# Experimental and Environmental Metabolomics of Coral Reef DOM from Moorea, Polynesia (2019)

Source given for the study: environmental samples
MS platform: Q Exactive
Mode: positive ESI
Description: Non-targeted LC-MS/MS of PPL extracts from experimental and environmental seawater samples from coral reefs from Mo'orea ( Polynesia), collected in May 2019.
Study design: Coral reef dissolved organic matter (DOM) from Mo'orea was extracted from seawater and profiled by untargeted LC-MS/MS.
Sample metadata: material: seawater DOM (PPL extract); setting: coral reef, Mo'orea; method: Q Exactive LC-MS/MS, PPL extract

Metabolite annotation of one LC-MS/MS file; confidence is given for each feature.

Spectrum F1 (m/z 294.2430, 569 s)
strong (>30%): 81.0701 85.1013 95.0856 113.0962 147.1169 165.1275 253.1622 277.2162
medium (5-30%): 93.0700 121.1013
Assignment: The ion is C18H32NO2+. Confidence 1.00.
Peak formulas, by exact mass: m/z 81.0701 C6H9+; m/z 85.1013 C6H13+; m/z 93.0700 C7H9+; m/z 95.0856 C7H11+ (loss of C11H21NO2); m/z 113.0962 C7H13O+ (loss of C11H19NO); m/z 121.1013 C9H13+ (loss of C9H19NO2); m/z 147.1169 C11H15+ (loss of C7H17NO2); m/z 165.1275 C11H17O+ (loss of C7H15NO); m/z 277.2162 C18H29O2+ (loss of NH3)

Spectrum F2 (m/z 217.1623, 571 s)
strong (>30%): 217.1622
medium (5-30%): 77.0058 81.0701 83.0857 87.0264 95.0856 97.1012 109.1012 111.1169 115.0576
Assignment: Ion C12H25OS+, likely [M+H]+ of C12H24OS; structure open. Confidence 0.98.
Peak formulas, by exact mass: m/z 77.0058 C2H5OS+ (loss of C10H20); m/z 81.0701 C6H9+ (loss of C6H16OS); m/z 83.0857 C6H11+ (loss of C6H14OS); m/z 87.0264 C4H7S+ (loss of C8H18O); m/z 95.0856 C7H11+ (loss of C5H14OS); m/z 97.1012 C7H13+ (loss of C5H12OS); m/z 109.1012 C8H13+ (loss of C4H12OS); m/z 111.1169 C8H15+ (loss of C4H10OS); m/z 115.0576 C6H11S+ (loss of C6H14O); m/z 217.1622 precursor

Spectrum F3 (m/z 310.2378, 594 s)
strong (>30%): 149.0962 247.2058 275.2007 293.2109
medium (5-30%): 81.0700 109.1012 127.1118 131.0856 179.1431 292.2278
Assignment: The ion is C18H32NO3+. Confidence 1.00.
Peak formulas, by exact mass: m/z 81.0700 C6H9+; m/z 109.1012 C8H13+; m/z 127.1118 C8H15O+ (loss of C10H17NO2); m/z 131.0856 C10H11+ (loss of C8H21NO3); m/z 149.0962 C10H13O+ (loss of C8H19NO2); m/z 179.1431 C12H19O+ (loss of C6H13NO2); m/z 247.2058 C17H27O+ (loss of CH5NO2); m/z 275.2007 C18H27O2+ (loss of H2O + NH3); m/z 292.2278 C18H30NO2+ (loss of H2O); m/z 293.2109 C18H29O3+ (loss of NH3)

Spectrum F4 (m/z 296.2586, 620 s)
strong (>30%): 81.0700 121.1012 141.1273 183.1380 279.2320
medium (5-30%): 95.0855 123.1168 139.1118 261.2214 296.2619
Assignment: The ion is C18H34NO2+. Confidence 1.00.
Peak formulas, by exact mass: m/z 81.0700 C6H9+; m/z 95.0855 C7H11+; m/z 121.1012 C9H13+ (loss of C9H21NO2); m/z 123.1168 C9H15+ (loss of C9H19NO2); m/z 139.1118 C9H15O+ (loss of C9H19NO); m/z 141.1273 C9H17O+ (loss of C9H17NO); m/z 183.1380 C11H19O2+ (loss of C7H15N); m/z 261.2214 C18H29O+ (loss of H2O + NH3); m/z 279.2320 C18H31O2+ (loss of NH3); m/z 296.2619 precursor

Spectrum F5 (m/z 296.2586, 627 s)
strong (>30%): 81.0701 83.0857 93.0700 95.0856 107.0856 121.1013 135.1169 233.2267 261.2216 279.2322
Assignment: The ion is C18H34NO2+. Confidence 0.98.
Peak formulas, by exact mass: m/z 81.0701 C6H9+; m/z 83.0857 C6H11+; m/z 93.0700 C7H9+; m/z 95.0856 C7H11+; m/z 107.0856 C8H11+ (loss of C10H23NO2); m/z 121.1013 C9H13+ (loss of C9H21NO2); m/z 135.1169 C10H15+ (loss of C8H19NO2); m/z 233.2267 C17H29+ (loss of CH5NO2); m/z 261.2216 C18H29O+ (loss of H2O + NH3); m/z 279.2322 C18H31O2+ (loss of NH3)

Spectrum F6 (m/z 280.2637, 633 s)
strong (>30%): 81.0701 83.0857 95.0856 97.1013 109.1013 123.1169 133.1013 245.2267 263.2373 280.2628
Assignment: The ion is C18H34NO+. Class: Fatty Acyls. Confidence 0.99.
Peak formulas, by exact mass: m/z 81.0701 C6H9+ (loss of C12H25NO); m/z 83.0857 C6H11+ (loss of C12H23NO); m/z 95.0856 C7H11+ (loss of C11H23NO); m/z 97.1013 C7H13+ (loss of C11H21NO); m/z 109.1013 C8H13+ (loss of C10H21NO); m/z 123.1169 C9H15+ (loss of C9H19NO); m/z 133.1013 C10H13+ (loss of C8H21NO); m/z 245.2267 C18H29+ (loss of H2O + NH3); m/z 263.2373 C18H31O+ (loss of NH3); m/z 280.2628 precursor

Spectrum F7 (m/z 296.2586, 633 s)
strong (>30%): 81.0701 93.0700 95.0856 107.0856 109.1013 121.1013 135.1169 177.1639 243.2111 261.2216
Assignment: The ion is C18H34NO2+. Confidence 1.00.
Peak formulas, by exact mass: m/z 81.0701 C6H9+; m/z 93.0700 C7H9+; m/z 95.0856 C7H11+; m/z 107.0856 C8H11+ (loss of C10H23NO2); m/z 109.1013 C8H13+ (loss of C10H21NO2); m/z 121.1013 C9H13+ (loss of C9H21NO2); m/z 135.1169 C10H15+ (loss of C8H19NO2); m/z 177.1639 C13H21+ (loss of C5H13NO2); m/z 243.2111 C18H27+ (loss of 2 H2O + NH3); m/z 261.2216 C18H29O+ (loss of H2O + NH3)

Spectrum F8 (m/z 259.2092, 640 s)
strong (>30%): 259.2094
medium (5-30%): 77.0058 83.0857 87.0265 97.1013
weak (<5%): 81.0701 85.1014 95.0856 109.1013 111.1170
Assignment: The ion is C15H31OS+. Confidence 1.00.
Peak formulas, by exact mass: m/z 77.0058 C2H5OS+ (loss of C13H26); m/z 81.0701 C6H9+ (loss of C9H22OS); m/z 83.0857 C6H11+ (loss of C9H20OS); m/z 85.1014 C6H13+ (loss of C9H18OS); m/z 87.0265 C4H7S+ (loss of C11H24O); m/z 95.0856 C7H11+ (loss of C8H20OS); m/z 97.1013 C7H13+ (loss of C8H18OS); m/z 109.1013 C8H13+ (loss of C7H18OS); m/z 111.1170 C8H15+ (loss of C7H16OS); m/z 259.2094 precursor

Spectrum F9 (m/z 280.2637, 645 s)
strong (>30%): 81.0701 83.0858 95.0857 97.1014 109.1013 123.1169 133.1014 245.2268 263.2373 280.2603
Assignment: The ion is C18H34NO+. Confidence 0.99.
Peak formulas, by exact mass: m/z 81.0701 C6H9+ (loss of C12H25NO); m/z 83.0858 C6H11+ (loss of C12H23NO); m/z 95.0857 C7H11+ (loss of C11H23NO); m/z 97.1014 C7H13+ (loss of C11H21NO); m/z 109.1013 C8H13+ (loss of C10H21NO); m/z 123.1169 C9H15+ (loss of C9H19NO); m/z 133.1014 C10H13+ (loss of C8H21NO); m/z 245.2268 C18H29+ (loss of H2O + NH3); m/z 263.2373 C18H31O+ (loss of NH3)

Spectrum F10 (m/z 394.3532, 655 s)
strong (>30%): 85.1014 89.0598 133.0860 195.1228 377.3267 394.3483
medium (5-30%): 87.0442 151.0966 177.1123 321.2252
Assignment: Ion C21H48NO5+, likely [M+NH4]+ of C21H44O5; structure open. Class: Organooxygen compounds. Confidence 0.99.
Structure candidates for C21H44O5 [M+NH4]+, most likely first: 2-[2-[2-(2-tridecoxyethoxy)ethoxy]ethoxy]ethanol, CCCCCCCCCCCCCOCCOCCOCCOCCO (39%); 2-[2-[2-[2-(11-methyldodecoxy)ethoxy]ethoxy]ethoxy]ethanol, CC(C)CCCCCCCCCCOCCOCCOCCOCCO (11%); CCCCCCCCCC(C)CCOCCOCCOCCOCCO (in silico) (3%); not listed (47%)
Peak formulas, by exact mass: m/z 85.1014 C6H13+; m/z 87.0442 C4H7O2+; m/z 151.0966 C6H15O4+; m/z 195.1228 C8H19O5+ (loss of C13H29N); m/z 377.3267 C21H45O5+ (loss of NH3); m/z 394.3483 precursor

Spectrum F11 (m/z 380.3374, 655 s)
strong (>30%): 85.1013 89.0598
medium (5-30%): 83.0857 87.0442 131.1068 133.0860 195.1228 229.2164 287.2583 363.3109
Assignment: [M+NH4]+ of C20H42O5: 3,6,9,12-Tetraoxatetracosan-1-ol, CCCCCCCCCCCCOCCOCCOCCOCCO, or an isomer much like it. Class: Organooxygen compounds. Confidence 0.92.
Structure candidates for C20H42O5 [M+NH4]+, most likely first: 3,6,9,12-Tetraoxatetracosan-1-ol, CCCCCCCCCCCCOCCOCCOCCOCCO (33%); CCCCCCCCCCOCCOCCOCC(C)OCC(C)O (in silico) (7%); not listed (60%)
Peak formulas, by exact mass: m/z 83.0857 C6H11+; m/z 85.1013 C6H13+; m/z 87.0442 C4H7O2+; m/z 131.1068 C7H15O2+; m/z 195.1228 C8H19O5+ (loss of C12H27N); m/z 287.2583 C17H35O3+ (loss of C3H11NO2); m/z 363.3109 C20H43O5+ (loss of NH3)

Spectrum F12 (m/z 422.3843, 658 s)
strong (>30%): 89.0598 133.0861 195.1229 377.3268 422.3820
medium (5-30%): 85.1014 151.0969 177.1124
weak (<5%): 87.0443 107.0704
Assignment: Ion C23H52NO5+, likely [M+NH4]+ of C23H48O5; structure open. Class: Organooxygen compounds. Confidence 0.98.
Structure candidates for C23H48O5 [M+NH4]+, most likely first: 2-[2-[2-(2-pentadecoxyethoxy)ethoxy]ethoxy]ethanol, CCCCCCCCCCCCCCCOCCOCCOCCOCCO (45%); CCCCCCCCCCCC(C)CCOCCOCCOCCOCCO (in silico) (3%); not listed (52%)
Peak formulas, by exact mass: m/z 85.1014 C6H13+; m/z 87.0443 C4H7O2+; m/z 151.0969 C6H15O4+; m/z 195.1229 C8H19O5+; m/z 377.3268 C21H45O5+ (loss of C2H7N); m/z 422.3820 precursor

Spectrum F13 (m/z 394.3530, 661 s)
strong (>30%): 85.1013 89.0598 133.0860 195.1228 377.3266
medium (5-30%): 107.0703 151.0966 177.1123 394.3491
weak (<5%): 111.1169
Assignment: Ion C21H48NO5+, likely [M+NH4]+ of C21H44O5; structure open. Class: Organooxygen compounds. Confidence 0.94.
Structure candidates for C21H44O5 [M+NH4]+, most likely first: 2-[2-[2-(2-tridecoxyethoxy)ethoxy]ethoxy]ethanol, CCCCCCCCCCCCCOCCOCCOCCOCCO (13%); 2-[2-[2-(2-tridecan-7-yloxyethoxy)ethoxy]ethoxy]ethanol, CCCCCCC(CCCCCC)OCCOCCOCCOCCO (6%); CCCCCCCCCCCC(C)OCCOCCOCCOCCO (in silico) (4%); not listed (77%)
Peak formulas, by exact mass: m/z 85.1013 C6H13+; m/z 107.0703 C4H11O3+; m/z 151.0966 C6H15O4+; m/z 195.1228 C8H19O5+ (loss of C13H29N); m/z 377.3266 C21H45O5+ (loss of NH3); m/z 394.3491 precursor

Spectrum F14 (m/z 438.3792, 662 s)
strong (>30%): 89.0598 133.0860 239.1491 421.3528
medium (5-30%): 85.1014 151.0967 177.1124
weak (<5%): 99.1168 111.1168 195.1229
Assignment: Ion C23H52NO6+, likely [M+NH4]+ of C23H48O6; structure open. Class: Organooxygen compounds. Confidence 0.99.
Structure candidates for C23H48O6 [M+NH4]+, most likely first: 2-[2-[2-[2-(2-tridecoxyethoxy)ethoxy]ethoxy]ethoxy]ethanol, CCCCCCCCCCCCCOCCOCCOCCOCCOCCO (30%); not listed (70%)
Peak formulas, by exact mass: m/z 85.1014 C6H13+; m/z 151.0967 C6H15O4+; m/z 195.1229 C8H19O5+; m/z 239.1491 C10H23O6+ (loss of C13H29N); m/z 421.3528 C23H49O6+ (loss of NH3)

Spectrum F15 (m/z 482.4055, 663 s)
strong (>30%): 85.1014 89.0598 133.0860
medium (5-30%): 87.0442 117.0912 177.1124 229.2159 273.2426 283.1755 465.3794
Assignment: Ion C25H56NO7+, likely [M+NH4]+ of C25H52O7; structure open. Class: Organooxygen compounds. Confidence 0.96.
Structure candidates for C25H52O7 [M+NH4]+, most likely first: CCCCCCCCCCCCCOCCOCCOCCOCCOCCOCCO (30%); CC(C)CCCCCCCCCCOCCOCCOCCOCCOCCOCCO (9%); not listed (61%)
Peak formulas, by exact mass: m/z 85.1014 C6H13+; m/z 87.0442 C4H7O2+; m/z 117.0912 C6H13O2+; m/z 229.2159 C14H29O2+; m/z 283.1755 C12H27O7+ (loss of C13H29N); m/z 465.3794 C25H53O7+ (loss of NH3)

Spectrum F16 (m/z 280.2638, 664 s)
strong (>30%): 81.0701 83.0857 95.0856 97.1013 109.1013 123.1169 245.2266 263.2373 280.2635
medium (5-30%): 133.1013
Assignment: The ion is C18H34NO+. Class: Fatty Acyls. Confidence 1.00.
Peak formulas, by exact mass: m/z 81.0701 C6H9+ (loss of C12H25NO); m/z 83.0857 C6H11+ (loss of C12H23NO); m/z 95.0856 C7H11+ (loss of C11H23NO); m/z 97.1013 C7H13+ (loss of C11H21NO); m/z 109.1013 C8H13+ (loss of C10H21NO); m/z 123.1169 C9H15+ (loss of C9H19NO); m/z 133.1013 C10H13+ (loss of C8H21NO); m/z 245.2266 C18H29+ (loss of H2O + NH3); m/z 263.2373 C18H31O+ (loss of NH3); m/z 280.2635 precursor

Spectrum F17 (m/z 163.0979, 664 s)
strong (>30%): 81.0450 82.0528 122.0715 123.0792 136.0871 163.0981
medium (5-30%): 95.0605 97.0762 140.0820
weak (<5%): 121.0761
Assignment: The ion is C8H11N4+. Confidence 1.00.
Peak formulas, by exact mass: m/z 81.0450 C4H5N2+ (loss of C4H6N2); m/z 95.0605 C5H7N2+ (loss of C3H4N2); m/z 97.0762 C5H9N2+ (loss of C3H2N2); m/z 122.0715 C6H8N3+ (loss of C2H3N); m/z 123.0792 C6H9N3+•; m/z 136.0871 C7H10N3+ (loss of HCN); m/z 163.0981 precursor

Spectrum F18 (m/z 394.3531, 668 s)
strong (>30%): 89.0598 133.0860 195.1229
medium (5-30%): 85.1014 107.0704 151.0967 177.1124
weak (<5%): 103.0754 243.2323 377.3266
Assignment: Ion C21H48NO5+, likely [M+NH4]+ of C21H44O5; structure open. Class: Organooxygen compounds. Confidence 0.98.
Structure candidates for C21H44O5 [M+NH4]+, most likely first: 2-[2-[2-(2-tridecoxyethoxy)ethoxy]ethoxy]ethanol, CCCCCCCCCCCCCOCCOCCOCCOCCO (13%); 2-[2-[2-(2-tridecan-7-yloxyethoxy)ethoxy]ethoxy]ethanol, CCCCCCC(CCCCCC)OCCOCCOCCOCCO (6%); CCCCCCCCCCCC(C)OCCOCCOCCOCCO (in silico) (4%); not listed (77%)
Peak formulas, by exact mass: m/z 85.1014 C6H13+; m/z 107.0704 C4H11O3+; m/z 151.0967 C6H15O4+; m/z 195.1229 C8H19O5+ (loss of C13H29N); m/z 377.3266 C21H45O5+ (loss of NH3)

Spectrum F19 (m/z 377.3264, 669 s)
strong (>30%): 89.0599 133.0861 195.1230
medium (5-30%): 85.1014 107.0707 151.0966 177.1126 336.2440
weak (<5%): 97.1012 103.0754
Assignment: The ion is C21H45O5+. Class: Organooxygen compounds. Confidence 1.00.
Peak formulas, by exact mass: m/z 85.1014 C6H13+; m/z 103.0754 C5H11O2+; m/z 107.0707 C4H11O3+; m/z 151.0966 C6H15O4+; m/z 195.1230 C8H19O5+ (loss of C13H26)

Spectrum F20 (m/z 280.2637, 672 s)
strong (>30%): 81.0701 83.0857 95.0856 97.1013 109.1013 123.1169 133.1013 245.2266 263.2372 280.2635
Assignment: The ion is C18H34NO+. Class: Fatty Acyls. Confidence 0.99.
Peak formulas, by exact mass: m/z 81.0701 C6H9+ (loss of C12H25NO); m/z 83.0857 C6H11+ (loss of C12H23NO); m/z 95.0856 C7H11+ (loss of C11H23NO); m/z 97.1013 C7H13+ (loss of C11H21NO); m/z 109.1013 C8H13+ (loss of C10H21NO); m/z 123.1169 C9H15+ (loss of C9H19NO); m/z 133.1013 C10H13+ (loss of C8H21NO); m/z 245.2266 C18H29+ (loss of H2O + NH3); m/z 263.2372 C18H31O+ (loss of NH3); m/z 280.2635 precursor
